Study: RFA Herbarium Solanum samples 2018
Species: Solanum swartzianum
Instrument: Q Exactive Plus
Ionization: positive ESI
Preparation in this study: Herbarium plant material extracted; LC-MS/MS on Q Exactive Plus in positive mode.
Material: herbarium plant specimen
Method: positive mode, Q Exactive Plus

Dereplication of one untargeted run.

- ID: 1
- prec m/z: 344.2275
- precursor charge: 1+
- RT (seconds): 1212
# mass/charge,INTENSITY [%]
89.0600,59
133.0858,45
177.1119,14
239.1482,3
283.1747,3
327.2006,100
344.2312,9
heptaethylene glycol, OCCOCCOCCOCCOCCOCCOCCO; C14H30O8, [M+NH4]+. No standard was run. Class: Organooxygen compounds.
Possible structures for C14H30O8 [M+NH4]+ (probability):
- heptaethylene glycol, OCCOCCOCCOCCOCCOCCOCCO 0.94
- something else 0.06
Assigned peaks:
- 89.0600 C4H9O2+
- 133.0858 C6H13O3+
- 177.1119 C8H17O4+ (C6H17NO4 lost)
- 327.2006 C14H31O8+ (NH3 lost)
- 344.2312 C14H34NO8+ (precursor)

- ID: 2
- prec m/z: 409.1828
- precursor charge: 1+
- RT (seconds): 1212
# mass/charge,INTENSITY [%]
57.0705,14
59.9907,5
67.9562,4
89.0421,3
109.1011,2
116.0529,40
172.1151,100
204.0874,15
Unassigned.

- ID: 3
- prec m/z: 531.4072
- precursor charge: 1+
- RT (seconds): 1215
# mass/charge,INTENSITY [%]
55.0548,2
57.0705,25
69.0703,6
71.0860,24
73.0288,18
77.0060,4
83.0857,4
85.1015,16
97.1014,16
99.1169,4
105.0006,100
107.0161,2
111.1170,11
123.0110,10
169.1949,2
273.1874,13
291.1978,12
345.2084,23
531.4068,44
C30H58O5S, [M+H]+: CCCCCCCCCCCCOC(=O)CCSCCC(=O)OCCCCCCC(O)CCCCC or an isomer (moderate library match). The spectrum does not place double bonds or branches. Class: Carboxylic acids and derivatives.
Assigned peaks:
- 71.0860 C5H11+
- 73.0288 C3H5O2+
- 77.0060 C2H5OS+
- 83.0857 C6H11+
- 85.1015 C6H13+
- 97.1014 C7H13+
- 99.1169 C7H15+
- 105.0006 C3H5O2S+
- 111.1170 C8H15+
- 123.0110 C3H7O3S+
- 169.1949 C12H25+
- 273.1874 C15H29O2S+
- 291.1978 C15H31O3S+
- 345.2084 C18H33O4S+ (C12H26O lost)
- 531.4068 C30H59O5S+ (precursor)

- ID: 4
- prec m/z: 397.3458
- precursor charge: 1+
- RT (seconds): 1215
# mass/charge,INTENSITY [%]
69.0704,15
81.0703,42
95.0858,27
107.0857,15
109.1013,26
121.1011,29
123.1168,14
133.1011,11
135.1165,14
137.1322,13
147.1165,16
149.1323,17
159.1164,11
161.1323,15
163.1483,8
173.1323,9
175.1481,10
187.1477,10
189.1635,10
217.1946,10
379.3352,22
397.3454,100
The ion is C28H45O+. Class: Steroids and steroid derivatives.
Assigned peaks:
- 69.0704 C5H9+
- 81.0703 C6H9+
- 95.0858 C7H11+
- 107.0857 C8H11+
- 109.1013 C8H13+
- 121.1011 C9H13+
- 123.1168 C9H15+
- 133.1011 C10H13+
- 135.1165 C10H15+
- 137.1322 C10H17+
- 147.1165 C11H15+
- 149.1323 C11H17+
- 159.1164 C12H15+
- 161.1323 C12H17+
- 163.1483 C12H19+
- 173.1323 C13H17+
- 175.1481 C13H19+
- 187.1477 C14H19+
- 189.1635 C14H21+
- 217.1946 C16H25+ (C12H20O lost)
- 379.3352 C28H43+ (H2O lost)
- 397.3454 C28H45O+ (precursor)

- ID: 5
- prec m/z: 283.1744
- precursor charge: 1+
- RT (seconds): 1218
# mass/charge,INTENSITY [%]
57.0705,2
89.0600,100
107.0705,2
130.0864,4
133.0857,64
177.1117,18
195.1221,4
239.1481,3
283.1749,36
C12H26O7, seen as [M+H]+. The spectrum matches Hexaethylene glycol, OCCOCCOCCOCCOCCOCCO (MSI level 2). (Organic oxygen compounds > Organooxygen compounds).
Assigned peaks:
- 89.0600 C4H9O2+ (C8H18O5 lost)
- 133.0857 C6H13O3+ (C6H14O4 lost)
- 177.1117 C8H17O4+ (C4H10O3 lost)
- 195.1221 C8H19O5+ (C4H8O2 lost)
- 239.1481 C10H23O6+ (C2H4O lost)
- 283.1749 C12H27O7+ (precursor)

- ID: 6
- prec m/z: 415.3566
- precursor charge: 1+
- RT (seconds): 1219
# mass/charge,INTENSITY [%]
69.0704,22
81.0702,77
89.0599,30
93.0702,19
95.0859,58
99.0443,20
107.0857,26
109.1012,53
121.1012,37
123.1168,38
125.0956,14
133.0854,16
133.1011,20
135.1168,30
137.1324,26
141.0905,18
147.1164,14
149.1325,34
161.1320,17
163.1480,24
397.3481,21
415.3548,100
The ion is C28H47O2+.
Assigned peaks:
- 69.0704 C5H9+
- 81.0702 C6H9+
- 93.0702 C7H9+
- 95.0859 C7H11+
- 99.0443 C5H7O2+
- 107.0857 C8H11+
- 109.1012 C8H13+
- 121.1012 C9H13+
- 123.1168 C9H15+
- 125.0956 C8H13O+
- 133.1011 C10H13+
- 135.1168 C10H15+
- 137.1324 C10H17+
- 141.0905 C8H13O2+
- 147.1164 C11H15+
- 149.1325 C11H17+
- 161.1320 C12H17+
- 163.1480 C12H19+
- 415.3548 C28H47O2+ (precursor)

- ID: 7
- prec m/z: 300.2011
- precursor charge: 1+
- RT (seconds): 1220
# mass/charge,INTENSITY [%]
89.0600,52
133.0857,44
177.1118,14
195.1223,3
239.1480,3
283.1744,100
Hexaethylene glycol, OCCOCCOCCOCCOCCOCCO; C12H26O7, [M+NH4]+. No standard was run. Class: Organooxygen compounds.
Possible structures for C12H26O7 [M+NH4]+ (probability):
- Hexaethylene glycol, OCCOCCOCCOCCOCCOCCO 0.94
- something else 0.06
Assigned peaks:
- 89.0600 C4H9O2+
- 133.0857 C6H13O3+ (C6H17NO4 lost)
- 283.1744 C12H27O7+ (NH3 lost)

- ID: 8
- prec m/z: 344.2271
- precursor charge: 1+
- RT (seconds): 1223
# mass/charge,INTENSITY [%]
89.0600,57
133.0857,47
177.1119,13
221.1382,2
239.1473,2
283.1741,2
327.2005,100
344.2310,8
heptaethylene glycol, OCCOCCOCCOCCOCCOCCOCCO; C14H30O8, [M+NH4]+. No standard was run. Class: Organooxygen compounds.
Possible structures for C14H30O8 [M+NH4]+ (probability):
- heptaethylene glycol, OCCOCCOCCOCCOCCOCCOCCO 0.95
- something else 0.05
Assigned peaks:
- 89.0600 C4H9O2+
- 133.0857 C6H13O3+
- 177.1119 C8H17O4+ (C6H17NO4 lost)
- 327.2005 C14H31O8+ (NH3 lost)
- 344.2310 C14H34NO8+ (precursor)

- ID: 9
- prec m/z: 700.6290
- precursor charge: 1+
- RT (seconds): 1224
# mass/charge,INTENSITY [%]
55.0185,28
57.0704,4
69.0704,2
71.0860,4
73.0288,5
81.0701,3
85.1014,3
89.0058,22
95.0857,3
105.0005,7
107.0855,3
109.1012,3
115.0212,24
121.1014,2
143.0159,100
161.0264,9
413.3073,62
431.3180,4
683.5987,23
Unknown.

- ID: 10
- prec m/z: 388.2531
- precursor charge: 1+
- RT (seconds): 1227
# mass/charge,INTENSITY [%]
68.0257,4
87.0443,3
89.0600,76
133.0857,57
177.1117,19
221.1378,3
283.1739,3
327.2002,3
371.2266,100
Octaethylene glycol, OCCOCCOCCOCCOCCOCCOCCOCCO; C16H34O9, [M+NH4]+. No standard was run. Class: Organooxygen compounds.
Possible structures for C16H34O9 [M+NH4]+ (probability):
- Octaethylene glycol, OCCOCCOCCOCCOCCOCCOCCOCCO 0.92
- something else 0.08
Assigned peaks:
- 89.0600 C4H9O2+
- 133.0857 C6H13O3+
- 177.1117 C8H17O4+
- 371.2266 C16H35O9+ (NH3 lost)

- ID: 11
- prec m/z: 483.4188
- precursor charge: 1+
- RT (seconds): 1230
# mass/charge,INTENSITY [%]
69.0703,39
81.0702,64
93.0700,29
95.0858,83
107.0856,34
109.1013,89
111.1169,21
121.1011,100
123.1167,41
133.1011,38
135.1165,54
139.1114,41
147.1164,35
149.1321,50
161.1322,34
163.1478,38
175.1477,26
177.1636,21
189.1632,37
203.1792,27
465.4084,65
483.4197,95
The ion is C33H55O2+.
Assigned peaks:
- 69.0703 C5H9+
- 81.0702 C6H9+
- 93.0700 C7H9+
- 95.0858 C7H11+
- 107.0856 C8H11+
- 109.1013 C8H13+
- 111.1169 C8H15+
- 121.1011 C9H13+
- 123.1167 C9H15+
- 133.1011 C10H13+
- 135.1165 C10H15+
- 139.1114 C9H15O+
- 147.1164 C11H15+
- 149.1321 C11H17+
- 161.1322 C12H17+
- 163.1478 C12H19+
- 175.1477 C13H19+
- 177.1636 C13H21+
- 189.1632 C14H21+
- 203.1792 C15H23+
- 465.4084 C33H53O+ (H2O lost)
- 483.4197 C33H55O2+ (precursor)

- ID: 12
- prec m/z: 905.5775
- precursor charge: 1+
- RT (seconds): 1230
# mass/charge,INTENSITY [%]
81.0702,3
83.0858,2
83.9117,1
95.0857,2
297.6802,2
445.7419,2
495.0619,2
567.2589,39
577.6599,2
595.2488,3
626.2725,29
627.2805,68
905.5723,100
Not annotated.

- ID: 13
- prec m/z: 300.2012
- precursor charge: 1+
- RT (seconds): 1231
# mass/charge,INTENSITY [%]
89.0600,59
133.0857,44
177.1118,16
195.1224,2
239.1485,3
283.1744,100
Hexaethylene glycol, OCCOCCOCCOCCOCCOCCO; C12H26O7, [M+NH4]+. No standard was run. Class: Organooxygen compounds.
Possible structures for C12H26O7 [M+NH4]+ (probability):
- Hexaethylene glycol, OCCOCCOCCOCCOCCOCCO 0.94
- something else 0.06
Assigned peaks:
- 89.0600 C4H9O2+
- 133.0857 C6H13O3+ (C6H17NO4 lost)
- 283.1744 C12H27O7+ (NH3 lost)

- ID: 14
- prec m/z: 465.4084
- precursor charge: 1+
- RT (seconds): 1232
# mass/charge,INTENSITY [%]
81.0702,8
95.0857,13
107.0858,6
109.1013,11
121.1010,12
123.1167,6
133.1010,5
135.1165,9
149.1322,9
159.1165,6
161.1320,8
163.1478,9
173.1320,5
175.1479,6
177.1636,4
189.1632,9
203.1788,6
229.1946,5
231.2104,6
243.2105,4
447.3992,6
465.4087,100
The ion is C33H53O+. This ion alone may not settle the call.
Assigned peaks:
- 81.0702 C6H9+
- 95.0857 C7H11+
- 107.0858 C8H11+
- 109.1013 C8H13+
- 121.1010 C9H13+
- 123.1167 C9H15+
- 133.1010 C10H13+
- 135.1165 C10H15+
- 149.1322 C11H17+
- 159.1165 C12H15+
- 161.1320 C12H17+
- 163.1478 C12H19+
- 173.1320 C13H17+
- 175.1479 C13H19+
- 177.1636 C13H21+
- 189.1632 C14H21+
- 203.1788 C15H23+
- 229.1946 C17H25+
- 231.2104 C17H27+
- 243.2105 C18H27+
- 447.3992 C33H51+ (H2O lost)
- 465.4087 C33H53O+ (precursor)

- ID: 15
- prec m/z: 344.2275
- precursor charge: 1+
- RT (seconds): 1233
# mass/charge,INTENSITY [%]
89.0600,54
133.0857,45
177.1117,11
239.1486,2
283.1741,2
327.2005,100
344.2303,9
heptaethylene glycol, OCCOCCOCCOCCOCCOCCOCCO; C14H30O8, [M+NH4]+. No standard was run. Class: Organooxygen compounds.
Possible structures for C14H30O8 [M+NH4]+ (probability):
- heptaethylene glycol, OCCOCCOCCOCCOCCOCCOCCO 0.94
- something else 0.06
Assigned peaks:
- 89.0600 C4H9O2+
- 133.0857 C6H13O3+
- 177.1117 C8H17O4+ (C6H17NO4 lost)
- 327.2005 C14H31O8+ (NH3 lost)
- 344.2303 C14H34NO8+ (precursor)

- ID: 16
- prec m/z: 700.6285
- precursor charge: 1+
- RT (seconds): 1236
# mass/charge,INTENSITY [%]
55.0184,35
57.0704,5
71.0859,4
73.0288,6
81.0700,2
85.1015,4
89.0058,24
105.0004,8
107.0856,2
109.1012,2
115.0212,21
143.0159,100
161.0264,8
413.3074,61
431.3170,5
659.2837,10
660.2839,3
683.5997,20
Unassigned.

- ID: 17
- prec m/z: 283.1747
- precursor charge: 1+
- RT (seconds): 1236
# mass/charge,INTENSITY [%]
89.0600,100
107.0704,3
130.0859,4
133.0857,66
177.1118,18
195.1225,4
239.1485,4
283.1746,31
Level 2: Hexaethylene glycol | C12H26O7 | [M+H]+ | OCCOCCOCCOCCOCCOCCO Isomers are not excluded. Belongs to Organooxygen compounds.
Assigned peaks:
- 89.0600 C4H9O2+ (C8H18O5 lost)
- 133.0857 C6H13O3+ (C6H14O4 lost)
- 177.1118 C8H17O4+ (C4H10O3 lost)
- 195.1225 C8H19O5+ (C4H8O2 lost)
- 239.1485 C10H23O6+ (C2H4O lost)
- 283.1746 C12H27O7+ (precursor)

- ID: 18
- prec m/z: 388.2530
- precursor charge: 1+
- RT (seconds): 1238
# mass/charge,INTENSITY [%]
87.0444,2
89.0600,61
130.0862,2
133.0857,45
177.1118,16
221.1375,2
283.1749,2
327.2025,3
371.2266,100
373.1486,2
Octaethylene glycol, OCCOCCOCCOCCOCCOCCOCCOCCO; C16H34O9, [M+NH4]+. No standard was run. Class: Organooxygen compounds.
Possible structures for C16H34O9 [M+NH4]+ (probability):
- Octaethylene glycol, OCCOCCOCCOCCOCCOCCOCCOCCO 0.92
- something else 0.08
Assigned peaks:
- 89.0600 C4H9O2+
- 133.0857 C6H13O3+
- 177.1118 C8H17O4+
- 371.2266 C16H35O9+ (NH3 lost)

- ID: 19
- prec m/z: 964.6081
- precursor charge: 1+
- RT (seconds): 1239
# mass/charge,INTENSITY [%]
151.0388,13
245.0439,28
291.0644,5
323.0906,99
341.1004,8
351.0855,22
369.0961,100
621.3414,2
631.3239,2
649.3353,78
Unassigned.

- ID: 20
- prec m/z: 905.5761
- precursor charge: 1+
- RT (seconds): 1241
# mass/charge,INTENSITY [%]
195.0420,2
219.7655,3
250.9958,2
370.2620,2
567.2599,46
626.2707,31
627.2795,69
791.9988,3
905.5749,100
No annotation.
